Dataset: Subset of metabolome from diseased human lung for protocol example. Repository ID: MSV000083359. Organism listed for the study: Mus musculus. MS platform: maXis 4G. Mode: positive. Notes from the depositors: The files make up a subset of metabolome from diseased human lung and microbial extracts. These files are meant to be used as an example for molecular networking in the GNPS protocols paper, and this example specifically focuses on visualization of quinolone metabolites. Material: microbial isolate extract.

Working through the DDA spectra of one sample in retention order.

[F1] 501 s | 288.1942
(146.057 0.020),
(147.068 0.020),
(162.051 0.011),
(175.062 0.201),
(176.067 0.034),
(188.068 0.056) <C11H10NO2+>,
(189.077 0.018),
(190.083 0.013),
(286.175 0.036),
(288.194 1.000) <C18H26NO2+ (precursor)>
Assignment: Ion formula C18H26NO2+; adduct and structure open. Confidence 1.00.

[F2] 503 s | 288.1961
(146.058 0.015) <C9H8NO+>,
(147.068 0.029),
(175.063 0.242),
(176.069 0.038),
(186.054 0.018),
(188.070 0.092) <C11H10NO2+>,
(189.076 0.024),
(190.082 0.013),
(286.180 0.036),
(288.196 1.000) <C18H26NO2+ (precursor)>
Assignment: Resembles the [M+H]+ spectrum of 2-heptyl-3-hydroxy-4(1H)-Quinolone (CCCCCCCc1[nH]c2ccccc2c(=O)c1O, m/z 260.1645); the precursor differs by +C2H4. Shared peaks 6, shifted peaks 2. That gives C18H25NO2 ([M+H]+). The scaffold is a hypothesis.

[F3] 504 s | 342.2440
(159.069 0.197),
(160.073 0.092),
(162.057 0.050),
(172.077 0.107) <C11H10NO+>,
(173.084 0.074),
(175.062 0.052),
(186.091 0.057) <C12H12NO+>,
(200.109 0.067),
(324.234 0.055) <C22H30NO+ loss of H2O>,
(342.245 1.000) <C22H32NO2+ (precursor)>
Assignment: C22H32NO2+; most likely C22H31NO2 as [M+H]+. No structure assigned. Confidence 0.95.

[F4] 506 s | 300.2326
(159.066 0.124),
(172.075 0.118) <C11H10NO+>,
(173.082 0.041),
(298.217 0.103),
(298.350 0.035),
(300.233 1.000) <C20H30NO+ (precursor)>
Assignment: C20H30NO+; most likely C20H29NO as [M+H]+. No structure assigned. Confidence 0.98.
Possible structures for C20H29NO [M+H]+ (probability): 2-Undecyl-4(1H)-quinolinone, CCCCCCCCCCCc1cc(=O)c2ccccc2[nH]1 0.43; something else 0.57

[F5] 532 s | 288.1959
(146.060 0.045) <C9H8NO+>,
(147.065 0.029),
(174.053 0.036) <C10H8NO2+>,
(175.062 0.291),
(176.067 0.048),
(188.070 0.109) <C11H10NO2+>,
(189.076 0.026),
(202.086 0.016) <C12H12NO2+ loss of C6H14>,
(286.182 0.061),
(288.196 1.000) <C18H26NO2+ (precursor)>
Assignment: Ion formula C18H26NO2+; adduct and structure open. Confidence 0.99.

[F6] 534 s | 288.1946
(130.070 0.022),
(146.058 0.017),
(147.067 0.038),
(175.062 0.287),
(176.067 0.046),
(188.070 0.070) <C11H10NO2+>,
(189.075 0.019),
(202.090 0.033),
(286.179 0.036),
(288.195 1.000) <C18H26NO2+ (precursor)>
Assignment: Ion formula C18H26NO2+; adduct and structure open. Confidence 1.00.

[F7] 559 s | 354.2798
(159.068 0.048),
(160.075 0.012),
(172.076 0.159) <C11H10NO+>,
(173.080 0.030),
(186.091 0.054) <C12H12NO+>,
(200.106 0.010) <C13H14NO+>,
(214.121 0.018) <C14H16NO+>,
(228.138 0.020) <C15H18NO+>,
(352.264 0.023),
(354.280 1.000) <C24H36NO+ (precursor)>
Assignment: C24H36NO+; most likely C24H35NO as [M+H]+. No structure assigned. Confidence 0.97.
Possible structures for C24H35NO [M+H]+ (probability): CCCCCCCCC=CCCCCCc1cc(=O)c2ccccc2[nH]1 (in silico) 0.12; something else 0.88

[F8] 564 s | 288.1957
(119.086 0.029) <C9H11+>,
(147.068 0.032),
(175.063 0.290),
(176.071 0.048) <C10H10NO2+>,
(188.070 0.066) <C11H10NO2+>,
(189.076 0.046),
(190.086 0.035) <C11H12NO2+ loss of C7H14>,
(220.933 0.031),
(286.181 0.044),
(288.197 1.000) <C18H26NO2+ (precursor)>
Assignment: Ion formula C18H26NO2+; adduct and structure open. Confidence 1.00.

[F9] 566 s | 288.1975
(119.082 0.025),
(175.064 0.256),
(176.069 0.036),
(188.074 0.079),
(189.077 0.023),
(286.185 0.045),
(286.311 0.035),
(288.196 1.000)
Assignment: Ion formula C18H26NO2+; adduct and structure open. Confidence 1.00.

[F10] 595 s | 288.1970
(146.062 0.063),
(175.064 0.352),
(176.073 0.095),
(188.070 0.049) <C11H10NO2+>,
(286.181 0.081),
(288.197 1.000) <C18H26NO2+ (precursor)>
Assignment: Ion formula C18H26NO2+; adduct and structure open. Confidence 0.98.

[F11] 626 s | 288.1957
(159.066 0.063),
(172.076 0.045) <C11H10NO+>,
(175.063 0.226),
(188.071 0.074) <C11H10NO2+>,
(270.277 0.046),
(288.196 1.000) <C18H26NO2+ (precursor)>
Assignment: Ion formula C18H26NO2+; adduct and structure open. Confidence 0.95.
